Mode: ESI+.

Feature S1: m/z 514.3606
+++ (above 33% of base peak): [213.1600 [C11H21N2O2+] 171.1130 [C8H15N2O2+] 185.1651 [C10H21N2O+]]
++ (8-33%): [312.2285 [C16H30N3O3+] 143.1181 [C7H15N2O+] 203.1393 [C9H19N2O3+] 284.1972 [C14H26N3O3+] 302.2078 [C14H28N3O4+] 270.1815 [C13H24N3O3+]]
+ (below 8%): [267.2070 [C15H27N2O2+] 132.1020 [C6H14NO2+] 383.2657 [C19H35N4O4+] 214.1635 239.1757 [C13H23N2O2+] 355.2709 [C18H35N4O3+] 199.1443 [C10H19N2O2+] 185.1287 227.1757 313.2316 172.1163 199.1806]
-> C25H48N5O6+; most likely C25H47N5O6 as [M+H]+. No structure assigned. Retention 3.3 min.

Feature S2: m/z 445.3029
+++ (above 33% of base peak): [201.1236 [C9H17N2O3+] 173.1287 [C8H17N2O2+] 245.1863 [C12H25N2O3+]]
++ (8-33%): [314.2076 [C15H28N3O4+]]
+ (below 8%): [269.1864 [C14H25N2O3+] 199.1807 [C11H23N2O+] 246.1899 202.1272 132.1021 227.1756 174.1320 296.1970]
-> C21H41N4O6+; most likely C21H40N4O6 as [M+H]+. No structure assigned. Retention 3.4 min.

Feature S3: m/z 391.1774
+++ (above 33% of base peak): [245.0924 [C13H13N2O3+] 159.0919 [C10H11N2+ tryptophan immonium] 130.0653 [C9H8N+ indolylmethyl (quinolinium)] 170.0602 [C11H8NO+]]
++ (8-33%): [233.1651 132.0809 [C9H10N+] 199.1807 120.0809 [C8H10N+] 374.1504 [C22H20N3O3+ loss of NH3] 279.1707 188.0709 [C11H10NO2+] 217.0975 [C12H13N2O2+] 243.0767 [C13H11N2O3+] 215.0818 [C12H11N2O2+]]
+ (below 8%): [205.0974 [C11H13N2O2+] 246.0959 160.0952 144.0809 [C10H10N+] 285.1026 [C19H13N2O+] 261.1600 281.0923 [C16H13N2O3+] 257.0924 [C14H13N2O3+]]
-> [M+H]+, C22H22N4O3, NC(Cc1c[nH]c2ccccc12)C(=O)NC(Cc1c[nH]c2ccccc12)C(=O)O, H-trp-trp-oh [level 2]. Class: Organic acids and derivatives / Carboxylic acids and derivatives. Retention 3.3 min.

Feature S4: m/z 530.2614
+++ (above 33% of base peak): [302.1503 [C16H20N3O3+]]
++ (8-33%): [229.1550 [C11H21N2O3+] 303.1537 205.0974 [C11H13N2O2+] 201.1236 [C9H17N2O3+]]
+ (below 8%): [286.1401 [C12H20N3O5+] 302.1140 [C15H16N3O4+] 188.0709 286.1762 155.0817 416.2160 274.1190 229.1188 245.1863]
-> C26H36N5O7+; most likely C26H35N5O7 as [M+H]+. No structure assigned. Retention 3.5 min.
Ranked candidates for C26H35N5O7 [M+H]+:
  CCC(C)C(NC(=O)C(N)CC(=O)O)C(=O)N1CCCC1C(=O)NC(Cc1c[nH]c2ccccc12)C(=O)O (in silico), p=0.06
  CC(C)CC(NC(=O)C(N)CC(=O)O)C(=O)N1CCCC1C(=O)NC(Cc1c[nH]c2ccccc12)C(=O)O (in silico), p=0.05
  none of these, p=0.89

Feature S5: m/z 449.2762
+++ (above 33% of base peak): [185.1288 [C9H17N2O2+] 157.1339 [C8H17N2O+] 265.1551 [C14H21N2O3+] 166.0866 [C9H12NO2+]]
++ (8-33%): [229.1551 [C11H21N2O3+] 230.1587 185.1651 [C10H21N2O+] 213.1601 [C11H21N2O2+] 120.0809 [C8H10N+] 233.1653 [C14H21N2O+] 284.1973 [C14H26N3O3+] 239.1757 [C13H23N2O2+] 187.1444 [C9H19N2O2+] 171.1131 [C8H15N2O2+] 237.1237 [C12H17N2O3+]]
+ (below 8%): [279.1708 [C15H23N2O3+] 189.1237 [C8H17N2O3+] 302.1117 261.1602 [C15H21N2O2+] 141.1024 [C7H13N2O+] 266.1586 186.1321]
-> C23H37N4O5+; most likely C23H36N4O5 as [M+H]+. No structure assigned. Likely class: Polypeptides. Retention 3.2 min.

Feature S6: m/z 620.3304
+++ (above 33% of base peak): [136.0759 [C8H10NO+] 376.1509 [C18H22N3O6+]]
++ (8-33%): [213.0873 [C9H13N2O4+] 249.1601 [C14H21N2O2+] 358.1404 [C18H20N3O5+] 185.0924 [C8H13N2O3+] 489.2351 [C24H33N4O7+] 377.1543 261.1238 [C14H17N2O3+]]
+ (below 8%): [461.2403 [C23H33N4O6+] 277.1552 [C15H21N2O3+] 233.1288 [C13H17N2O2+] 120.0809 [C8H10N+] 219.1496 [C13H19N2O+] 196.0606 245.1864 137.0793 247.1444 201.1237 374.2081 348.1559 263.1393]
-> C30H46N5O9+; most likely C30H45N5O9 as [M+H]+. No structure assigned. Retention 3.3 min.

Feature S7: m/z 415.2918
+++ (above 33% of base peak): [245.1863 [C12H25N2O3+] 171.1131 [C8H15N2O2+] 143.1181 [C7H15N2O+] 199.1807 [C11H23N2O+]]
++ (8-33%): [284.1972 [C14H26N3O3+] 239.1757 [C13H23N2O2+] 256.1447 284.1398 227.1757 [C12H23N2O2+] 125.0711 [C6H9N2O+] 132.1021 [C6H14NO2+] 120.0810 [C8H10N+] 301.1549]
+ (below 8%): [246.1901 302.2077 [C14H28N3O4+] 318.1816 189.1235 [C8H17N2O3+] 220.1531 159.0918 [C10H11N2+] 121.0842 219.1494 [C13H19N2O+] 172.1164]
-> C20H39N4O5+; most likely C20H38N4O5 as [M+H]+. No structure assigned. Retention 3.4 min.

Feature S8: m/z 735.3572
+++ (above 33% of base peak): [261.1238 [C14H17N2O3+] 328.1144 [C13H18N3O7+] 233.1288 [C13H17N2O2+] 491.1781 [C22H27N4O9+] 463.1832 [C21H27N4O8+]]
++ (8-33%): [374.2079 [C20H28N3O4+] 604.2623 [C28H38N5O10+] 349.1034 [C16H17N2O7+] 115.0867 [C5H11N2O+] 310.1041 [C13H16N3O6+] 505.3031 136.0759 [C8H10NO+] 346.2131 [C19H28N3O3+] 245.1865 [C12H25N2O3+] 262.1277]
+ (below 8%): [492.1809 249.1598 [C14H21N2O2+] 329.1175 234.1319 445.1744 229.1553 [C11H21N2O3+] 277.1548 [C15H21N2O3+]]
-> C34H51N6O12+; most likely C34H50N6O12 as [M+H]+. No structure assigned. Likely class: Polypeptides. Retention 3.4 min.

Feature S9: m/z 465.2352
+++ (above 33% of base peak): [177.1025 [C10H13N2O+] 243.1343 [C11H19N2O4+] 120.0810 [C8H10N+] 235.1081 [C12H15N2O3+] 205.0975 [C11H13N2O2+] 263.1030 [C13H15N2O4+]]
++ (8-33%): [136.0759 [C8H10NO+] 197.1288 [C10H17N2O2+] 132.1021 [C6H14NO2+] 203.1394 [C9H19N2O3+] 264.1434 249.1600 [C14H21N2O2+] 279.1708 [C15H23N2O3+] 263.1394 [C14H19N2O3+] 334.1401 [C16H20N3O5+]]
+ (below 8%): [102.0551 [C4H8NO2+] 187.1081 [C8H15N2O3+] 201.1235 [C9H17N2O3+] 217.0975 [C12H13N2O2+] 236.1116 178.1060 159.1130 [C7H15N2O2+]]
-> C22H33N4O7+; most likely C22H32N4O7 as [M+H]+. No structure assigned. Likely class: Polypeptides. Retention 3.2 min.

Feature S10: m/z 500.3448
+++ (above 33% of base peak): [199.1444 [C10H19N2O2+] 171.1495 [C9H19N2O+] 302.2079 [C14H28N3O4+] 171.1131 [C8H15N2O2+]]
++ (8-33%): [189.1237 [C8H17N2O3+] 213.1601 [C11H21N2O2+] 132.1021 [C6H14NO2+] 185.1652 [C10H21N2O+] 256.1660 [C12H22N3O3+] 270.1816 [C13H24N3O3+] 267.2072 [C15H27N2O2+]]
+ (below 8%): [312.2286 [C16H30N3O3+] 201.1236 [C9H17N2O3+] 283.1293 [C13H19N2O5+] 369.2503 [C18H33N4O4+] 207.1131 [C11H15N2O2+] 267.1344 [C13H19N2O4+] 200.1478 301.1399 [C13H21N2O6+] 257.1864 [C13H25N2O3+] 341.2556 [C17H33N4O3+] 211.1445 [C11H19N2O2+]]
-> C24H46N5O6+; most likely C24H45N5O6 as [M+H]+. No structure assigned. Retention 3.3 min.

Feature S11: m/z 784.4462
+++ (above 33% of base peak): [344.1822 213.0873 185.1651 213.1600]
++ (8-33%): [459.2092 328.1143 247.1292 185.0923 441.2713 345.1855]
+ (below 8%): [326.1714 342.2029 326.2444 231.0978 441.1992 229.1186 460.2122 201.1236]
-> No confident match or formula. Retention 3.5 min.

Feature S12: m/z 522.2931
+++ (above 33% of base peak): [244.1296 [C10H18N3O4+] 143.1181 [C7H15N2O+] 187.1080 [C8H15N2O3+] 159.1131 [C7H15N2O2+] 329.2188 [C15H29N4O4+]]
++ (8-33%): [166.0865 [C9H12NO2+] 171.1131 [C8H15N2O2+] 120.0810 [C8H10N+]]
+ (below 8%): [235.1080 [C12H15N2O3+] 357.2138 [C16H29N4O5+] 279.1707 [C15H23N2O3+] 409.2426 245.1333 255.1708 243.1344 330.2224 144.1213 312.1924 311.2082 233.1654 263.1033 227.1758]
-> C25H40N5O7+; most likely C25H39N5O7 as [M+H]+. No structure assigned. Likely class: Polypeptides. Retention 3.3 min.

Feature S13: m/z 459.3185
+++ (above 33% of base peak): [215.1394 [C10H19N2O3+] 187.1444 [C9H19N2O2+] 245.1863 [C12H25N2O3+] 233.1499 [C10H21N2O4+] 199.1807 [C11H23N2O+] 197.1287 [C10H17N2O2+]]
++ (8-33%): [227.1757 [C12H23N2O2+] 328.2236 [C16H30N3O4+] 310.2129 [C16H28N3O3+] 132.1021 [C6H14NO2+] 159.0919 [C10H11N2+]]
+ (below 8%): [441.3082 [C22H41N4O5+ loss of H2O] 200.1842 301.1548 229.1185 [C10H17N2O4+] 142.1229 [C8H16NO+] 216.1432 246.1900 201.1235 [C9H17N2O3+] 234.1536 169.1340 [C9H17N2O+] 188.1478]
-> Tentative composition C22H43N4O6+. Retention 3.3 min.

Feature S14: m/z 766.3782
+++ (above 33% of base peak): [244.1084 [C13H14N3O2+] 297.1085 [C13H17N2O6+] 159.0919 [C10H11N2+] 199.1807 [C11H23N2O+] 227.1757 [C12H23N2O2+] 442.2819 284.1972 [C14H26N3O3+] 136.0759 [C8H10NO+] 216.1135 [C12H14N3O+] 407.1720 [C22H23N4O4+]]
++ (8-33%): [357.1927 [C19H25N4O3+] 322.1555 [C19H20N3O2+] 470.2769 368.2340 [C22H30N3O2+] 520.2560 492.2615 [C27H34N5O4+] 362.1505 [C21H20N3O3+] 350.1506 [C20H20N3O3+] 425.2550 132.0809 [C9H10N+] 340.2388 [C21H30N3O+] 466.1619 [C24H24N3O7+]]
-> C38H52N7O10+; most likely C38H51N7O10 as [M+H]+. No structure assigned. Likely class: Polypeptides. Retention 3.5 min.

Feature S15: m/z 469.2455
+++ (above 33% of base peak): [205.0975 [C11H13N2O2+]]
++ (8-33%): [120.0809 [C8H10N+] 166.0865 [C9H12NO2+] 265.1551 [C14H21N2O3+] 259.1447 [C15H19N2O2+] 304.1659 [C16H22N3O3+] 177.1025 [C10H13N2O+] 157.0975 [C7H13N2O2+] 129.1023 [C6H13N2O+] 206.1008]
+ (below 8%): [215.1393 [C10H19N2O3+] 275.1223 121.0842 469.2432 [precursor] 229.1552 187.0867 266.1588 263.1394 116.0707 132.0809 285.1080 322.1760]
-> C25H33N4O5+; most likely C25H32N4O5 as [M+H]+. No structure assigned. Likely class: Polypeptides. Retention 3.5 min.
Ranked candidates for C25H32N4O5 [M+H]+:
  CC(C)C(NC(=O)CNC(=O)C(N)Cc1ccccc1)C(=O)NC(Cc1ccccc1)C(=O)O (in silico), p=0.19
  none of these, p=0.81

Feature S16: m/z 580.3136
+++ (above 33% of base peak): [286.1554 [C16H20N3O2+] 258.1605 [C15H20N3O+] 127.0868 [C6H11N2O+]]
++ (8-33%): [187.0869 [C11H11N2O+] 295.1656 [C15H23N2O4+] 287.1588 272.1761 [C16H22N3O+]]
+ (below 8%): [182.0815 [C9H12NO3+] 132.0809 [C9H10N+] 159.0919 [C10H11N2+] 300.1711 [C17H22N3O2+] 241.1339 130.0652 259.1642 255.1498 282.1816 273.1800 188.0901 399.2400]
-> Ion formula C31H42N5O6+; adduct and structure open. Retention 3.5 min.

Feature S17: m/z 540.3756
+++ (above 33% of base peak): [211.1444 [C11H19N2O2+] 183.1495 [C10H19N2O+] 342.2393 [C17H32N3O4+] 229.1550 [C11H21N2O3+] 197.1287 [C10H17N2O2+] 328.2235 [C16H30N3O4+]]
++ (8-33%): [213.1600 [C11H21N2O2+] 215.1394 [C10H19N2O3+] 169.1338 [C9H17N2O+] 185.1651 [C10H21N2O+] 120.0809 [C8H10N+] 263.1393 [C14H19N2O3+] 136.0759 [C8H10NO+] 329.1499 296.1972 [C15H26N3O3+] 310.2130 [C16H28N3O3+] 245.1863 [C12H25N2O3+] 171.1494 [C9H19N2O+]]
+ (below 8%): [199.1443 [C10H19N2O2+] 230.1587 264.1430 133.0861]
-> C27H50N5O6+; most likely C27H49N5O6 as [M+H]+. No structure assigned. Retention 3.4 min.

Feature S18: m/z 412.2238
+++ (above 33% of base peak): [219.1494 [C13H19N2O+] 120.0809 [C8H10N+]]
++ (8-33%): [313.1549 [C18H21N2O3+ loss of C5H9NO] 247.1443 [C14H19N2O2+] 220.1529]
+ (below 8%): [166.0865 [C9H12NO2+] 121.0841]
-> C23H30N3O4+; most likely C23H29N3O4 as [M+H]+. No structure assigned. Retention 3.4 min.
Ranked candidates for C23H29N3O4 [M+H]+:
  Val-Phe-Phe, CC(C)C(N)C(=O)NC(Cc1ccccc1)C(=O)NC(Cc1ccccc1)C(=O)O, p=0.22
  Phe-Val-Phe, CC(C)C(NC(=O)C(N)Cc1ccccc1)C(=O)NC(Cc1ccccc1)C(=O)O, p=0.07
  none of these, p=0.71

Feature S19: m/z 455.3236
+++ (above 33% of base peak): [229.1551 [C11H21N2O3+]]
++ (8-33%): [227.1758 199.1807 [C11H23N2O+] 211.1444 [C11H19N2O2+]]
+ (below 8%): [183.1494 [C10H19N2O+] 230.1587 116.0708 [C5H10NO2+] 342.2393 [C17H32N3O4+]]
-> Level 3: related to the [M+H]+ ion of diprotin A, CCC(C)C(N)C(=O)N1CCCC1C(=O)NC(C(=O)O)C(C)CC, with +C6H11NO (+113.0841 Da). Formula C23H42N4O5, [M+H]+. The scaffold is a hypothesis. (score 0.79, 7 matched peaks). Retention 3.5 min.

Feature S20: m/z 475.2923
+++ (above 33% of base peak): [263.1394 [C14H19N2O3+] 229.1550 [C11H21N2O3+] 213.1600 [C11H21N2O2+] 185.1651 [C10H21N2O+] 116.0707 [C5H10NO2+] 120.0809 [C8H10N+]]
++ (8-33%): [197.1287 [C10H17N2O2+] 169.1338 [C9H17N2O+] 219.1495 [C13H19N2O+] 264.1429 315.2070 [C19H27N2O2+]]
+ (below 8%): [104.0529 247.1444 [C14H19N2O2+] 230.1585 279.1707 [C15H23N2O3+] 183.1494 [C10H19N2O+] 214.1636 211.1443 [C11H19N2O2+] 360.2286 [C20H30N3O3+] 310.2129 245.1314 217.1367]
-> C25H39N4O5+; most likely C25H38N4O5 as [M+H]+. No structure assigned. Likely class: Polypeptides. Retention 3.5 min.
Ranked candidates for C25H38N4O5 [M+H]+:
  CC(C)CC(N)C(=O)NC(C(=O)NC(Cc1ccccc1)C(=O)N1CCCC1C(=O)O)C(C)C (in silico), p=0.06
  CCC(C)C(N)C(=O)NC(C(=O)NC(Cc1ccccc1)C(=O)N1CCCC1C(=O)O)C(C)C (in silico), p=0.04
  none of these, p=0.90

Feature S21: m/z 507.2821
+++ (above 33% of base peak): [265.1416 [C13H19N3O3+•] 229.1187 [C10H17N2O4+] 233.1652 [C14H21N2O+] 279.1707 [C15H23N2O3+] 120.0809 [C8H10N+]]
++ (8-33%): [201.1236 [C9H17N2O3+] 261.1602 [C15H21N2O2+] 166.0865 [C9H12NO2+] 247.1115 [C18H15O+] 247.1292 [C10H19N2O5+] 243.1343 [C11H19N2O4+] 215.1395 [C10H19N2O3+] 242.1502 [C11H20N3O3+] 266.1450 229.1550 [C11H21N2O3+]]
+ (below 8%): [185.1651 [C10H21N2O+] 277.1187 [C14H17N2O4+] 230.1585 197.1287 [C10H17N2O2+] 213.1600 [C11H21N2O2+] 199.1807 [C11H23N2O+] 230.1221]
-> C25H39N4O7+; most likely C25H38N4O7 as [M+H]+. No structure assigned. Likely class: Polypeptides. Retention 3.2 min.

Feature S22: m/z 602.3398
+++ (above 33% of base peak): [243.1344 [C11H19N2O4+] 201.1236 [C9H17N2O3+] 229.1187 [C10H17N2O4+] 401.2403 [C18H33N4O6+]]
++ (8-33%): [215.1395 [C10H19N2O3+] 187.1080 [C8H15N2O3+] 197.1287 [C10H17N2O2+] 199.1808 [C11H23N2O+] 227.1758 [C12H23N2O2+] 166.0866 [C9H12NO2+] 402.2436 225.1238 [C11H17N2O3+] 342.2029 [C16H28N3O5+] 324.1924 [C16H26N3O4+] 183.1131 [C9H15N2O2+] 283.1293 [C13H19N2O5+] 296.1973 [C15H26N3O3+] 202.1272]
+ (below 8%): [159.0919 [C10H11N2+] 200.1842 301.1405 [C13H21N2O6+] 261.1451 [C11H21N2O5+]]
-> C27H48N5O10+; most likely C27H47N5O10 as [M+H]+. No structure assigned. Retention 3.2 min.

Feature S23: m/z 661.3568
+++ (above 33% of base peak): [245.1136 [C10H17N2O5+] 304.1660 [C16H22N3O3+] 120.0809 [C8H10N+]]
++ (8-33%): [259.1445 [C15H19N2O2+]]
+ (below 8%): [305.1695 389.2553 [C21H33N4O3+] 233.1651 [C14H21N2O+] 157.0974 [C7H13N2O2+] 246.1172 225.1601 [C12H21N2O2+] 358.1979 [C16H28N3O6+] 129.1023 [C6H13N2O+] 417.2501 372.2291 261.1600 121.0843]
-> C32H49N6O9+; most likely C32H48N6O9 as [M+H]+. No structure assigned. Retention 3.2 min.

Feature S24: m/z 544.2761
+++ (above 33% of base peak): [302.1504 [C16H20N3O3+]]
++ (8-33%): [303.1539 205.0975 [C11H13N2O2+]]
+ (below 8%): [215.1395 [C10H19N2O3+] 235.1081 [C12H15N2O3+] 243.1344 [C11H19N2O4+] 187.1080 227.1758 199.1808 544.2751 [precursor] 188.0708 197.1287 263.1032]
-> C27H38N5O7+; most likely C27H37N5O7 as [M+H]+. No structure assigned. Retention 3.3 min.

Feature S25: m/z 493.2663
+++ (above 33% of base peak): [215.1030 [C9H15N2O4+] 187.1080 [C8H15N2O3+] 279.1707 [C15H23N2O3+] 120.0809 [C8H10N+] 219.1495 [C13H19N2O+]]
++ (8-33%): [166.0865 [C9H12NO2+] 263.1030 [C13H15N2O4+] 247.1291 [C10H19N2O5+] 247.1443 [C14H19N2O2+]]
+ (below 8%): [201.1236 [C9H17N2O3+] 216.1065 229.1186 [C10H17N2O4+] 362.1716 [C18H24N3O5+] 280.1742 328.1872 [C15H26N3O5+] 283.1656 188.1114 235.1079 233.1651 220.1530 132.1021 169.0975]
-> C24H37N4O7+; most likely C24H36N4O7 as [M+H]+. No structure assigned. Likely class: Polypeptides. Retention 3.4 min.
Ranked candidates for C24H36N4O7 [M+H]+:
  CC(C)CC(NC(=O)C(Cc1ccccc1)NC(=O)C(NC(=O)C(N)CC(=O)O)C(C)C)C(=O)O (in silico), p=0.07
  CCC(C)C(NC(=O)C(Cc1ccccc1)NC(=O)C(NC(=O)C(N)CC(=O)O)C(C)C)C(=O)O (in silico), p=0.03
  none of these, p=0.90

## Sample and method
Species: Streptomyces sp.
Instrument: Q Exactive
Medium: ISP-2 agar
Extract: methanol
Method: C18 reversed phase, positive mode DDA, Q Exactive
Material: culture extract
Time: 14 days
Dataset: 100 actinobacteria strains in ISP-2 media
